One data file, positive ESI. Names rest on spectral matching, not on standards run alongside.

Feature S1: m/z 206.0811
103.054 [207] C8H7+; 105.069 [187] C8H9+; 115.054 [1680] C9H7+; 116.056 [203]; 117.058 [1305] C8H7N+•; 118.065 [6675] C8H8N+ from *c1c[nH]c2ccccc12; 119.069 [502]; 130.065 [10000] C9H8N+ indolylmethyl (quinolinium); 131.071 [1910]; 132.081 [2551] C9H10N+ from *Cc1c[nH]c2ccccc12; 133.085 [260]; 142.065 [2017] C10H8N+; 143.072 [1870] C10H9N+•; 144.080 [1615] C10H10N+; 145.085 [169]; 146.061 [2139] C9H8NO+; 147.064 [212]; 155.060 [161]; 160.075 [880] C10H10NO+; 161.079 [113]; 170.060 [3967] C11H8NO+; 171.064 [634]; 188.070 [1302] C11H10NO2+; 189.072 [273]; 195.032 [116]; 206.080 [273] C11H12NO3+ precursor
ID: Level 2: Indolelactic acid | C11H11NO3 | [M+H]+ | O=C(O)C(O)Cc1c[nH]c2ccccc12. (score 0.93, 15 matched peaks). tR 353 s.

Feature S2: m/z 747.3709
116.070 [489]; 136.075 [141]; 183.149 [177]; 208.109 [163]; 211.142 [169]; 213.125 [135]; 229.156 [529]; 230.116 [139]; 231.114 [201]; 233.128 [10000] C13H17N2O2+; 234.131 [1116]; 235.136 [122]; 244.126 [156]; 245.113 [149]; 261.123 [4683] C14H17N2O3+; 262.129 [644]; 263.136 [123]; 279.133 [697]; 280.140 [207]; 284.128 [120]; 341.184 [116]; 344.194 [256]; 346.214 [258]; 372.193 [988] C20H26N3O4+; 373.198 [185]; 374.201 [130]; 376.188 [2118] C19H26N3O5+; 377.185 [438]; 441.248 [373]; 469.246 [1260]; 470.249 [247]; 489.267 [161]; 604.313 [240]; 632.305 [145]; 743.411 [136]; 744.418 [155]
ID: Likely formula C39H50N6O9 ([M+H]+, ion C39H51N6O9+). Estimated probability 0.96. tR 355 s.

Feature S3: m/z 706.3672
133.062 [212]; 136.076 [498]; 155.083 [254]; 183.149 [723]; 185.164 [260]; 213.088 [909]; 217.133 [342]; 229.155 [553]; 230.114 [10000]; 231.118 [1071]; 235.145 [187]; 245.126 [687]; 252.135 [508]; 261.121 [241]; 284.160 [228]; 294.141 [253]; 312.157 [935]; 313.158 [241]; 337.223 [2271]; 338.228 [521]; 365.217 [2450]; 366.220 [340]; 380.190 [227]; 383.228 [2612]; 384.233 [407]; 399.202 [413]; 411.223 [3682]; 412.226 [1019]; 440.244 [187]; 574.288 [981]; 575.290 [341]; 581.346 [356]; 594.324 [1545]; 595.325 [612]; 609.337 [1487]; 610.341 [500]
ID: Unassigned. tR 356 s.

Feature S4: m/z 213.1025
98.055 [203]; 112.028 [187]; 113.063 [160]; 114.092 [377]; 115.056 [322]; 117.057 [195]; 117.073 [210]; 118.067 [228]; 126.082 [217]; 141.072 [622]; 142.066 [562] C10H8N+; 142.094 [203]; 143.076 [277]; 144.043 [195]; 144.082 [1086] C10H10N+; 153.064 [344]; 154.071 [657]; 155.073 [415]; 166.069 [213]; 167.074 [4053] C12H9N+•; 168.081 [10000] C12H10N+; 169.081 [2347]; 170.059 [729] C11H8NO+; 170.080 [687]; 171.091 [700] C11H11N2+; 183.091 [320]; 184.074 [369]; 184.095 [242]; 185.074 [410]; 185.102 [457]; 195.092 [3474] C13H11N2+; 196.076 [2091] C13H10NO+; 197.078 [659]; 198.077 [867]; 211.146 [475]; 213.102 [1282] C13H13N2O+ precursor
ID: Likely formula C13H12N2O ([M+H]+, ion C13H13N2O+). Estimated probability 0.96. tR 362 s.

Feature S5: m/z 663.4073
136.079 [253]; 155.081 [315]; 171.078 [211]; 181.096 [327]; 183.149 [10000] C10H19N2O+; 184.153 [955]; 197.129 [251]; 209.092 [687] C10H13N2O3+; 211.144 [3428] C11H19N2O2+; 215.145 [234]; 217.132 [247]; 223.143 [775]; 229.156 [397]; 230.113 [407] C9H16N3O4+; 233.127 [1003]; 244.129 [1266] C10H18N3O4+; 245.125 [279]; 245.186 [614] C12H25N2O3+; 259.181 [954] C16H23N2O+; 261.126 [626]; 279.134 [277]; 287.176 [308]; 294.183 [884]; 296.234 [1332] C16H30N3O2+; 322.178 [210]; 324.232 [242]; 342.239 [2695] C17H32N3O4+; 343.240 [370]; 376.185 [258]; 391.233 [1153]; 392.237 [297]; 419.227 [887]; 455.323 [303]; 504.317 [1526] C23H44N4O8+•; 505.318 [400]; 532.310 [603]
ID: Likely formula C33H54N6O8 ([M+H]+, ion C33H55N6O8+). Class: Polypeptides. Estimated probability 0.97. tR 366 s.

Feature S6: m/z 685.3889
133.086 [217]; 136.076 [305] C8H10NO+; 169.134 [157] C9H17N2O+; 183.152 [301]; 211.145 [169]; 212.147 [149]; 215.137 [154]; 217.082 [164] C8H13N2O5+; 227.106 [195] C15H15O2+; 229.124 [168]; 229.155 [760] C11H21N2O3+; 230.115 [398]; 235.104 [165] C7H15N4O5+; 244.128 [439]; 245.131 [219]; 255.114 [258]; 257.131 [139]; 267.133 [145]; 297.055 [174]; 302.144 [165] C9H21N5NaO5+; 320.161 [231]; 340.149 [162] C13H23N3NaO6+; 364.214 [143]; 399.216 [138]; 440.252 [222]; 459.226 [1193]; 460.221 [250]; 526.305 [573]; 527.304 [289] C32H39N4O3+; 555.304 [210] C29H44N2NaO7+; 572.306 [3845] C27H43N5NaO7+; 573.306 [1093]; 574.316 [257]; 622.021 [312]; 682.327 [147]; 685.389 [10000] C33H54N6NaO8+ precursor
ID: Likely formula C33H54N6O8 ([M+Na]+, ion C33H54N6NaO8+). This ion alone may not settle the call. Estimated probability 0.91. tR 367 s.

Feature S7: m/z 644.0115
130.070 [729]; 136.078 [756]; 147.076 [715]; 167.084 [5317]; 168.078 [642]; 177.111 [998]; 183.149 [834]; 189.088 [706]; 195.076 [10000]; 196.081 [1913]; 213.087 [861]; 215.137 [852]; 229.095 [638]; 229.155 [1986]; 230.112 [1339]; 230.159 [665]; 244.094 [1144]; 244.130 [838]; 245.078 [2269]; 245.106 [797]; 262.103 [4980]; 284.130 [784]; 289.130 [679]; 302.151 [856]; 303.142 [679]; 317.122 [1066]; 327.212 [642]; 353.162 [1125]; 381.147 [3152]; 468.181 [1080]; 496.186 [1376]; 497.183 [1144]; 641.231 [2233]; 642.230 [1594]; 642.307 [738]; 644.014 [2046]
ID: Unknown. tR 383 s.

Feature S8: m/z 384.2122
96.083 [332]; 109.079 [420]; 112.078 [420]; 112.115 [803]; 114.092 [724] C6H12NO+; 127.090 [360]; 142.087 [1980] C7H12NO2+; 146.098 [928]; 155.086 [881] C12H11+; 155.122 [328]; 169.135 [964] C9H17N2O+; 170.083 [983]; 171.085 [318]; 178.063 [314]; 182.053 [369]; 183.078 [480]; 184.147 [341]; 188.025 [378]; 193.101 [480] C15H13+; 194.052 [540]; 197.090 [323]; 215.139 [10000] C10H19N2O3+; 227.117 [517]; 239.140 [812]; 251.040 [309]; 266.129 [461] C16H16N3O+; 267.137 [2856] C16H17N3O+•; 303.191 [351]; 328.138 [346]; 338.111 [415]
ID: Likely formula C18H29N3O6 ([M+H]+, ion C18H30N3O6+). Estimated probability 0.94. tR 386 s.

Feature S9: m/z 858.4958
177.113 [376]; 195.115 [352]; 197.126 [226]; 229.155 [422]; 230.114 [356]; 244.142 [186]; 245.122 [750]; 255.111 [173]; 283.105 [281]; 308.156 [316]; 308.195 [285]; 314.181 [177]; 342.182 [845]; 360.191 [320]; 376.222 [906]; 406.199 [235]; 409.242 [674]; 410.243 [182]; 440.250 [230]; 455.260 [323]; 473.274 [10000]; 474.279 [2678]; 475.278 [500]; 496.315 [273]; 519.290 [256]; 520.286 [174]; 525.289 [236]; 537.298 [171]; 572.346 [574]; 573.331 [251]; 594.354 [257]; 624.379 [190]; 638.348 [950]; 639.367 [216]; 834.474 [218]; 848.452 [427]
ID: Unassigned. tR 388 s.

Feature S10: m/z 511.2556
116.071 [124]; 130.065 [1021] C9H8N+; 133.087 [110]; 183.150 [137]; 227.118 [10000] C14H15N2O+; 228.121 [1404]; 229.122 [155]; 229.153 [709]; 255.112 [9121] C15H15N2O2+; 256.115 [1641]; 257.119 [230]; 283.107 [1904] C16H15N2O3+; 284.108 [353]
ID: Likely formula C27H34N4O6 ([M+H]+, ion C27H35N4O6+). Estimated probability 0.95. tR 388 s.

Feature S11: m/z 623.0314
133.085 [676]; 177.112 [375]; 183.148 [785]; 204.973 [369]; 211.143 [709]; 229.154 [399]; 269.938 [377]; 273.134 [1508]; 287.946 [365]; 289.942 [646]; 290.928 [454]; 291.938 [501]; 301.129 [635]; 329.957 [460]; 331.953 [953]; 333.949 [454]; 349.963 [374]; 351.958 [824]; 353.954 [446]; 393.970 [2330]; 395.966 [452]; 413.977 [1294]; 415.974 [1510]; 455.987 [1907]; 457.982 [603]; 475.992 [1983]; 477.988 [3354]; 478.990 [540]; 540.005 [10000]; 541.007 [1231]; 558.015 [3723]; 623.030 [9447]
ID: Not annotated. tR 396 s.

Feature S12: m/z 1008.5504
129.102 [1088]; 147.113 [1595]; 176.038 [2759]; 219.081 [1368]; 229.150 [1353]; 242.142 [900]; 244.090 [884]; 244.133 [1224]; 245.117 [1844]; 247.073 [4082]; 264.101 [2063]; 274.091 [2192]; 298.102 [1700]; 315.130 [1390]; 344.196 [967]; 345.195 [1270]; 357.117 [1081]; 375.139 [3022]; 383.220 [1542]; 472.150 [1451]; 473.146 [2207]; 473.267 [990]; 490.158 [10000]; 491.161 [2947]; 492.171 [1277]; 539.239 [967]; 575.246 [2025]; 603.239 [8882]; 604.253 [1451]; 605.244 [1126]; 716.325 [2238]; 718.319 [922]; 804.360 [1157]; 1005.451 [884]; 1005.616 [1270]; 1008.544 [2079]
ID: Not annotated. tR 406 s.

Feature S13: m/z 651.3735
124.080 [164]; 129.093 [234]; 130.051 [312]; 131.071 [128]; 131.089 [151]; 133.085 [1002]; 138.097 [116]; 147.075 [1781]; 147.102 [234]; 169.133 [140]; 173.094 [212]; 173.116 [198]; 175.097 [123]; 177.111 [753]; 178.112 [135]; 180.104 [134]; 184.136 [153]; 187.111 [128]; 191.126 [254]; 197.123 [128]; 198.123 [131]; 212.102 [204]; 213.108 [137]; 221.135 [128]; 227.103 [631] C10H15N2O4+; 229.153 [264]; 235.148 [128]; 244.128 [10000] C8H16N6O3+•; 245.132 [1398]; 246.137 [161]; 257.139 [117]; 309.178 [2272]; 310.182 [403]; 408.256 [120]; 567.337 [132]; 611.353 [163]
ID: Composition C31H51N6O9+; not identified further. Estimated probability 0.95. tR 415 s.

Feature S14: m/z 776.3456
129.090 [247]; 133.087 [813] C6H13O3+; 136.075 [1564] C8H10NO+; 137.076 [153]; 147.101 [163]; 159.077 [1624] C6H11N2O3+; 177.114 [576] C9H13N4+; 185.092 [240]; 187.068 [242]; 191.128 [210]; 197.129 [1030] C10H17N2O2+; 203.103 [10000] C8H15N2O4+; 204.106 [938]; 225.123 [1442] C11H17N2O3+; 226.124 [178]; 233.132 [284]; 244.130 [154]; 261.124 [439] C14H17N2O3+; 294.146 [477]; 320.160 [352]; 340.151 [1771]; 341.153 [255]; 349.143 [136]; 365.179 [356]; 366.167 [1388]; 367.166 [276]; 383.192 [2964]; 384.199 [529]; 385.196 [140]; 411.186 [7529]; 412.191 [1498]; 413.188 [217]; 546.253 [485]; 547.256 [212]; 574.250 [544]; 575.254 [293]
ID: Likely formula C35H49N7O13 ([M+H]+, ion C35H50N7O13+). Class: Polypeptides. Estimated probability 0.94. tR 433 s.
Candidates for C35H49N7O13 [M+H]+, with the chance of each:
  10% CC(C)CC(NC(=O)C1CCC(=O)N1)C(=O)NC(CC(=O)O)C(=O)NC(C)C(=O)NC(Cc1ccc(O)cc1)C(=O)N1CCCC1C(=O)NC(CO)C(=O)O (in silico)
  90% none of these

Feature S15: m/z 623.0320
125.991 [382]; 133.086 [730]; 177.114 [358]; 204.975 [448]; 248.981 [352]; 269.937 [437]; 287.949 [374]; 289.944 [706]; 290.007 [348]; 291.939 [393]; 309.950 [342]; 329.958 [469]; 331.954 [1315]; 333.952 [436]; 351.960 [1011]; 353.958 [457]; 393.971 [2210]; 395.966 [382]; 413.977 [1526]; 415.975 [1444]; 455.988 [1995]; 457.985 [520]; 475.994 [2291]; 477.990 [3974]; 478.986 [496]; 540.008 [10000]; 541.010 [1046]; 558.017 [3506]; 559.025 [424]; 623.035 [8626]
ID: Unassigned. tR 435 s.

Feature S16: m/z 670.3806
120.081 [875] C8H10N+; 126.057 [482]; 133.085 [431]; 147.098 [339]; 167.116 [316]; 176.126 [410]; 177.111 [710]; 187.111 [288]; 191.123 [530]; 195.113 [302]; 217.132 [1591]; 218.130 [288]; 220.155 [325]; 229.156 [482]; 245.130 [647]; 263.136 [471]; 263.168 [294]; 271.170 [294]; 279.168 [1092]; 295.166 [10000] C15H23N2O4+; 296.168 [978]; 314.184 [607]; 339.137 [291]; 342.183 [641]; 353.212 [311]; 360.202 [553]; 364.219 [325]; 376.223 [2893] C20H30N3O4+; 377.218 [516]; 392.217 [1392]; 437.201 [339]; 473.275 [6108] C25H37N4O5+; 474.276 [1844]; 475.269 [316]; 539.278 [465]; 622.031 [630]
ID: Likely formula C35H51N5O8 ([M+H]+, ion C35H52N5O8+). Estimated probability 0.94. tR 462 s.

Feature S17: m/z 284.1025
109.104 [500]; 167.061 [3958] C11H7N2+; 185.072 [10000] C11H9N2O+; 186.078 [1814]; 187.078 [972]; 188.080 [479]; 213.066 [3301] C12H9N2O2+; 238.098 [3679] C14H12N3O+
ID: Likely formula C15H13N3O3 ([M+H]+, ion C15H14N3O3+). Estimated probability 0.97. tR 493 s.
Candidates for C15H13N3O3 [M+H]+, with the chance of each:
  51% 2-(9H-pyrido[3,4-b]indole-3-carbonylamino)propanoic acid, CC(NC(=O)c1cc2c(cn1)[nH]c1ccccc12)C(=O)O
  8% CC(NC(=O)c1nccc2c1[nH]c1ccccc12)C(=O)O (in silico)
  41% none of these

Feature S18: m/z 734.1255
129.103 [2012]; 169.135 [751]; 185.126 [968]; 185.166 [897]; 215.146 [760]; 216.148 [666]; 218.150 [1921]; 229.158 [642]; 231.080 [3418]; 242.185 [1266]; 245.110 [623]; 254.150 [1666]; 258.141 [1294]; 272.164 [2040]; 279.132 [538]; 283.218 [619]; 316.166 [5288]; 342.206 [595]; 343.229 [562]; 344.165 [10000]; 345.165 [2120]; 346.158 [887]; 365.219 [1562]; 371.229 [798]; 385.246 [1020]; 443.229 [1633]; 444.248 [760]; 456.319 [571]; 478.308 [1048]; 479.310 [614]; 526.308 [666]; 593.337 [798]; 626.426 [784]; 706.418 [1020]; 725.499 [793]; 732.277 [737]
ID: No annotation. tR 496 s.

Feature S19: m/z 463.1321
114.091 [520] C6H12NO+; 142.071 [431]; 147.042 [384]; 159.997 [426]; 167.056 [2002]; 169.038 [410]; 182.079 [363]; 207.029 [1046]; 209.118 [904]; 217.084 [426] C11H12F3O+; 223.064 [5298]; 223.105 [389]; 224.062 [494]; 225.043 [10000]; 226.046 [2842]; 227.027 [841]; 229.063 [394]; 229.137 [394]; 252.107 [436]; 266.998 [1235]; 281.056 [1061]; 283.031 [1555]; 284.021 [547]; 285.010 [914]; 299.024 [441]; 299.062 [8760] C16H9F2N2O2+; 300.062 [3059]; 301.060 [1345] C16H11F2N2S+; 303.023 [483] C14H8FN2O3S+; 343.209 [421]; 355.071 [731] C19H13F2N2OS+; 359.030 [1067] C17H9F2N2O3S+; 373.085 [473]; 405.263 [725]; 418.176 [473]; 421.203 [394]
ID: Composition C23H22F3N2O3S+; not identified further. Estimated probability 0.92. tR 550 s.

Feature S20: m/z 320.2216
95.083 [235]; 103.055 [638] C8H7+; 107.048 [320] C7H7O+; 120.081 [10000] C8H10N+ phenylalanine immonium; 121.039 [181]; 121.087 [1017]; 131.049 [227] C9H7O+; 138.063 [224]; 149.059 [446]; 166.086 [1361] C9H12NO2+ from *NC(Cc1ccccc1)C(=O)O; 167.095 [414]; 172.038 [197]; 181.134 [203]; 227.175 [181]; 248.991 [187]; 279.104 [187]; 304.232 [184]; 305.157 [222]; 318.204 [259]
ID: C19H29NO3, seen as [M+H]+. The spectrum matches Phe-C10:0, CCCCCCCCCC(=O)NC(Cc1ccccc1)C(=O)O (MSI level 2). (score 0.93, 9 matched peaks). tR 570 s.

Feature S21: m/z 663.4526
327.077 [135]; 363.172 [127]; 383.141 [766] C22H24O4P+; 384.145 [145]; 439.203 [3335] C26H32O4P+; 440.206 [886]; 441.209 [123]; 495.265 [10000] C30H40O4P+; 496.269 [3047]; 497.273 [505]; 551.327 [5576] C34H48O4P+; 552.331 [2053]; 553.336 [392]; 607.390 [2515] C38H56O4P+; 608.395 [968]; 609.396 [245]; 663.453 [646] C42H64O4P+ precursor
ID: Neutral formula C42H63O4P ([M+H]+); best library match Tris(2,4-di-tert-butylphenyl)phosphate, SMILES CC(C)(C)c1ccc(OP(=O)(Oc2ccc(C(C)(C)C)cc2C(C)(C)C)Oc2ccc(C(C)(C)C)cc2C(C)(C)C)c(C(C)(C)C)c1. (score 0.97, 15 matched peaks). tR 586 s.

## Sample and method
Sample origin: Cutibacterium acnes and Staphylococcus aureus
MS platform: maXis
This injection: medium: BHI with XAD16; method: C18 reversed phase, maXis Q-TOF, ESI positive; extract: methanol-water (4:1); treatment: coculture; material: culture XAD16 extract; strain: KPA171202 and JE2; setting: anaerobic
Title: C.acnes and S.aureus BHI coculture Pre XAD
